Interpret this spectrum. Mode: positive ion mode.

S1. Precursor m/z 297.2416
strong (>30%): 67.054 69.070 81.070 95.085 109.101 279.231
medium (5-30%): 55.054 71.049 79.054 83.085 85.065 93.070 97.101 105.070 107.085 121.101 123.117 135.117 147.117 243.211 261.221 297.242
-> The ion is C18H33O3+. Confidence 1.00. RT 364 s.
Peaks:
- 297.242 C18H33O3+ precursor
- 279.231 C18H31O2+ (loss of H2O)
- 261.221 C18H29O+ (loss of 2 H2O)
- 243.211 C18H27+ (loss of 3 H2O)
- 147.117 C11H15+
- 135.117 C10H15+
- 123.117 C9H15+
- 121.101 C9H13+
- 109.101 C8H13+
- 107.085 C8H11+
- 105.070 C8H9+
- 97.101 C7H13+
- 95.085 C7H11+
- 93.070 C7H9+
- 85.065 C5H9O+
- 83.085 C6H11+
- 81.070 C6H9+
- 79.054 C6H7+
- 71.049 C4H7O+
- 69.070 C5H9+
- 67.054 C5H7+
- 55.054 C4H7+

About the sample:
Organism: Mus musculus
MS platform: Q Exactive
Preparation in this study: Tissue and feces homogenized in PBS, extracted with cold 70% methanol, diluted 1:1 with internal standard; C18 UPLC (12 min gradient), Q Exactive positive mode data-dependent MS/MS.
Material: feces
Genotype: heterozygous Baat knockout
Extract: 70% methanol
Dataset: BAAT knockout mouse metabolome
